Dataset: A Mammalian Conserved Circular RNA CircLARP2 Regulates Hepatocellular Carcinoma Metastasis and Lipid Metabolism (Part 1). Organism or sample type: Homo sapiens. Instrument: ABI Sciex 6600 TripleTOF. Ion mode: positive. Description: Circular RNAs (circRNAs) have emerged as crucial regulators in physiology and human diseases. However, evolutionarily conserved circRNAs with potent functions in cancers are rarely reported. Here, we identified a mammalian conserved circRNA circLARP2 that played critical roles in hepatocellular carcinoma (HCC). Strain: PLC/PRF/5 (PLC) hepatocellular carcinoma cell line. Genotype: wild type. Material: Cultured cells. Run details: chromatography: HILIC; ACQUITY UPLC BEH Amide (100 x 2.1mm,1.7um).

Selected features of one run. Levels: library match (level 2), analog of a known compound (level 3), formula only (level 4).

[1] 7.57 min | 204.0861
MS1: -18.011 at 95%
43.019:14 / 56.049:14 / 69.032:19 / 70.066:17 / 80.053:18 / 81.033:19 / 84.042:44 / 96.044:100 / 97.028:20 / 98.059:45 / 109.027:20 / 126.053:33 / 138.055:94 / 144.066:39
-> Composition C8H14NO5+; not identified further. This ion alone may not settle the call. (p = 0.98).
Peak assignments: 144.066: C6H10NO3+ (loss of C2H4O2) | 138.055: C7H8NO2+ (loss of CH6O3) | 126.053: C6H8NO2+ (loss of C2H6O3) | 109.027: C6H5O2+ (loss of C2H9NO3) | 98.059: C5H8NO+ | 97.028: C5H5O2+ | 96.044: C5H6NO+ | 81.033: C5H5O+ | 70.066: C4H8N+ | 69.032: C4H5O+ | 56.049: C3H6N+

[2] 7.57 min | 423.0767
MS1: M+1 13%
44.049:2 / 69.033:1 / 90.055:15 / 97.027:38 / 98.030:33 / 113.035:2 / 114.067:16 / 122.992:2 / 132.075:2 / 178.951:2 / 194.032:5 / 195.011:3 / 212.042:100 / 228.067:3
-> Composition C8H21N6O10P2+; not identified further. Likely class: Carboxylic acids and derivatives. (p = 0.99).
Peak assignments: 90.055: C3H8NO2+

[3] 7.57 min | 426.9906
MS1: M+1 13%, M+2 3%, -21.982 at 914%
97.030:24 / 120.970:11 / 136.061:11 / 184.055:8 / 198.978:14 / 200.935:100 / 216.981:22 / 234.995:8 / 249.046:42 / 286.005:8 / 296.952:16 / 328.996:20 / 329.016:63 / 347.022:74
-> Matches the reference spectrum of Uridine 5'-diphosphate. Formula C9H14N2O12P2, ion [M+Na]+, structure c1cc(=O)[nH]c(=O)n1C1OC(COP(=O)(O)OP(=O)(O)O)C(O)C1O.
Peak assignments: 347.022: C9H13N2NaO9P+ (loss of HPO3) | 329.016: C9H11N2NaO8P+ (loss of H3PO4) | 200.935: C2H3O7P2+ | 97.030: C5H5O2+

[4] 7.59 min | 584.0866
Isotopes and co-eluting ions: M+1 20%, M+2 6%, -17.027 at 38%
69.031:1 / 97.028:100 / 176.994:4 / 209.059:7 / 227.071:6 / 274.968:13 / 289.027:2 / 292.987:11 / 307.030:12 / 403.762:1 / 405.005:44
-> [M+NH4]+, C15H24N2O17P2, O=c1ccn(C2OC(COP(=O)(O)OP(=O)(O)OC3OC(CO)C(O)C(O)C3O)C(O)C2O)c(=O)[nH]1, Uridine diphosphate glucose [level 2] Stereochemistry is not determined.
Peak assignments: 176.994: C5H6O5P+ | 97.028: C5H5O2+

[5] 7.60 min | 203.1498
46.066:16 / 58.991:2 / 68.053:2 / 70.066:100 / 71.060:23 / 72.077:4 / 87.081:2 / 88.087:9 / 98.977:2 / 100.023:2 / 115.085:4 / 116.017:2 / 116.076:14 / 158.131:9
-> Composition C8H19N4O2+; not identified further. Likely class: Carboxylic acids and derivatives. (p = 1.00).
Peak assignments: 88.087: C3H10N3+ | 71.060: C3H7N2+ | 70.066: C4H8N+ | 46.066: C2H8N+

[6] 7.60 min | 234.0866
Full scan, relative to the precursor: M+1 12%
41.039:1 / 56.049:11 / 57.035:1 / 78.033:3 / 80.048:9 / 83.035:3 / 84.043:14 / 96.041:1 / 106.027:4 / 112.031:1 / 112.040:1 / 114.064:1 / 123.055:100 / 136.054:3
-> Best formula C11H11N3O3 as [M+H]+; not identified further.
Peak assignments: 123.055: C6H7N2O+ | 106.027: C6H4NO+ | 84.043: C4H6NO+ | 80.048: C5H6N+ | 56.049: C3H6N+

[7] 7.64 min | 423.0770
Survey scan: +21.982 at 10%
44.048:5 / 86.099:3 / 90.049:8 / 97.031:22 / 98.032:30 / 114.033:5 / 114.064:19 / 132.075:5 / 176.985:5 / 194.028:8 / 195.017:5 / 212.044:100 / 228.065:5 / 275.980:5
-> Composition C8H21N6O10P2+; not identified further. Likely class: Carboxylic acids and derivatives. (p = 1.00).
Peak assignments: 44.048: C2H6N+

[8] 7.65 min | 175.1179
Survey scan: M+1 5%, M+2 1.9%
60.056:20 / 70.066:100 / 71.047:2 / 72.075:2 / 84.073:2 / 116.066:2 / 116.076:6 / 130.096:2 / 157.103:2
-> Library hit: Arginine; C6H14N4O2; [M+H]+; N=C(N)NCCCC(N)C(=O)O.
Peak assignments: 70.066: C4H8N+

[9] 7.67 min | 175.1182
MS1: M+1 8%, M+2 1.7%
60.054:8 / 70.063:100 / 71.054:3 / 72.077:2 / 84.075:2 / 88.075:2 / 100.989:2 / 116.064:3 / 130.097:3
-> Level 2: Arginine | C6H14N4O2 | [M+H]+ | N=C(N)NCCCC(N)C(=O)O.
Peak assignments: 130.097: C5H12N3O+ (loss of CH3NO)

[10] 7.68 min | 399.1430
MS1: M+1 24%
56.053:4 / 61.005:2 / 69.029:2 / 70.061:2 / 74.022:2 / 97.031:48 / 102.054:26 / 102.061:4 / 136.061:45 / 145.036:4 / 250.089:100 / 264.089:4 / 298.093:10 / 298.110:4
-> Neutral formula C15H22N6O5S ([M+H]+); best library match S-adenosyl-L-methionine, SMILES C[S+](CCC(N)C(=O)[O-])CC1OC(n2cnc3c(N)ncnc32)C(O)C1O.
Peak assignments: 298.093: C14H12N5O3+ | 102.054: C4H8NO2+

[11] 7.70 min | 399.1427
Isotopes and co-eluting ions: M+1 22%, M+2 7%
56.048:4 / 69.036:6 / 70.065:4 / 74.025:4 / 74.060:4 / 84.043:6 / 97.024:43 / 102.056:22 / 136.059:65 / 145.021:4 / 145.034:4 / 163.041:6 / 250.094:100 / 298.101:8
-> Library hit: S-adenosyl-L-methionine; C15H22N6O5S; [M+H]+; C[S+](CCC(N)C(=O)[O-])CC1OC(n2cnc3c(N)ncnc32)C(O)C1O. No standard was run, so an isomer is possible.
Peak assignments: 250.094: C10H12N5O3+ (piece *CC1OC(n2cnc3c(N)ncnc32)C(O)C1O) | 136.059: C4H10NO4+ | 102.056: C4H8NO2+ | 74.060: C3H8NO+

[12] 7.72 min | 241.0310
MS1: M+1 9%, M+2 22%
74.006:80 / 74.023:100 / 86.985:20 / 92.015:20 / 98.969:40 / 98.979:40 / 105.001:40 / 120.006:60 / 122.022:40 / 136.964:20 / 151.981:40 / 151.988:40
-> [M+H]+ of C6H12N2O4S2. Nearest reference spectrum Cystine, S(CC(N)C(=O)O)SCC(N)C(=O)O; the fit is partial, so an isomer is as likely.
Peak assignments: 105.001: C3H5O2S+ | 92.015: C2H6NOS+ | 74.023: C2H4NO2+ | 74.006: C2H4NS+

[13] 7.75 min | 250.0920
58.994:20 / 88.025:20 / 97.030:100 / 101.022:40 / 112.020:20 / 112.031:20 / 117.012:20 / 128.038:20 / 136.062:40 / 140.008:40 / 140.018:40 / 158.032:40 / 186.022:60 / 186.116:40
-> Composition C10H12N5O3+; not identified further. Possibly formed in the source. (p = 0.98).
Peak assignments: 140.008: C4H2N3O3+ | 136.062: C5H6N5+ | 97.030: C5H5O2+

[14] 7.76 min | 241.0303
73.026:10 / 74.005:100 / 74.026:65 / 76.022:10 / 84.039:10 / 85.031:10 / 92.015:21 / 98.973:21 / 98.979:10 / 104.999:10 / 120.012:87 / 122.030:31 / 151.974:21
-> Level 2: Cystine | C6H12N2O4S2 | [M+H]+ | NC(CSSCC(N)C(=O)O)C(=O)O.
Peak assignments: 120.012: C3H6NO2S+ | 104.999: C3H5O2S+ | 92.015: C2H6NOS+ | 76.022: C2H6NS+ | 74.005: C2H4NS+

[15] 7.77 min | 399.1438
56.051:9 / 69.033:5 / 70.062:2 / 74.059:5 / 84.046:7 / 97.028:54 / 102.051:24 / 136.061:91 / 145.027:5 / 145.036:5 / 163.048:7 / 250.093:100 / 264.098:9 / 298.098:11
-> [M]+, C15H23N6O5S, C[S+](CCC(N)C(=O)O)CC1OC(n2cnc3c(N)ncnc32)C(O)C1O, S-adenosyl-L-methionine [level 2].
Peak assignments: 298.098: C11H16N5O3S+ | 250.093: C10H12N5O3+ (piece *CC1OC(n2cnc3c(N)ncnc32)C(O)C1O) | 145.027: C9H5O2+ | 97.028: C5H5O2+ | 84.046: C4H6NO+ | 74.059: C3H8NO+ | 69.033: C4H5O+ | 56.051: C3H6N+

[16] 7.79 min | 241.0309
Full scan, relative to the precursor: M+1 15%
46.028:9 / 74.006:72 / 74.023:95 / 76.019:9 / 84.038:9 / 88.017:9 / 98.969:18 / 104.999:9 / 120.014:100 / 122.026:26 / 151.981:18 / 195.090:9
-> C6H12N2O4S2, seen as [M+H]+. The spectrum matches Cystine, NC(CSSCC(N)C(=O)O)C(=O)O (MSI level 2). A positional isomer or stereoisomer could give the same spectrum.
Peak assignments: 122.026: C3H8NO2S+ | 104.999: C3H5O2S+ | 74.023: C2H4NO2+ | 74.006: C2H4NS+

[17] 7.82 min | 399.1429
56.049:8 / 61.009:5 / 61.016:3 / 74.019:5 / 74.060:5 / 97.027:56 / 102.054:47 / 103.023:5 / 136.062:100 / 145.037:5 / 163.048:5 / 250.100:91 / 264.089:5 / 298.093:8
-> [M+H]+ of S-adenosyl-L-methionine (C15H22N6O5S); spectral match. C[S+](CCC(N)C(=O)[O-])CC1OC(n2cnc3c(N)ncnc32)C(O)C1O Regioisomers cannot be ruled out by MS2.
Peak assignments: 136.062: C5H6N5+ protonated adenine | 102.054: C4H8NO2+ | 74.060: C3H8NO+ | 56.049: C3H6N+

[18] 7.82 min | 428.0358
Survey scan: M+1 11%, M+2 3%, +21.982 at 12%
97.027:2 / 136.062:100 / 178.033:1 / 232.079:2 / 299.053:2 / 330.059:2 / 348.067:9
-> Adenosine 5'-diphosphate, C10H15N5O10P2, [M+H]+, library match (level 2). SMILES Nc1ncnc2c1ncn2C1OC(COP(=O)(O)OP(=O)(O)O)C(O)C1O The spectrum does not separate it from Adenosine 3',5'-diphosphate (Nc1ncnc2c1ncn2C1OC(COP(=O)(O)O)C(OP(=O)(O)O)C1O).
Peak assignments: 348.067: C10H15N5O7P+ (loss of HPO3) | 330.059: C10H13N5O6P+ (loss of H3PO4)

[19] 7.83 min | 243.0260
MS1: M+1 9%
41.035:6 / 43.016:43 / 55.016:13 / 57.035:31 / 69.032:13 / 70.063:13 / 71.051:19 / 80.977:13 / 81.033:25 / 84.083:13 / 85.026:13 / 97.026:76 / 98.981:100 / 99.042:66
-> Ion C6H7ClF3N4O+; neutral C6H6ClF3N4O, RDBE 4; structure open.
Peak assignments: 99.042: C3H6F3+ | 98.981: C2H2ClF2+ | 97.026: C3H4F3+ | 85.026: C2H4F3+ | 57.035: C3H5O+

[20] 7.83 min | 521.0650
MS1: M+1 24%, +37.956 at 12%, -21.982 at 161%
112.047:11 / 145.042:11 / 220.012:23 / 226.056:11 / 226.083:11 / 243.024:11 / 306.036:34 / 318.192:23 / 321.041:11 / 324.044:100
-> Not annotated.
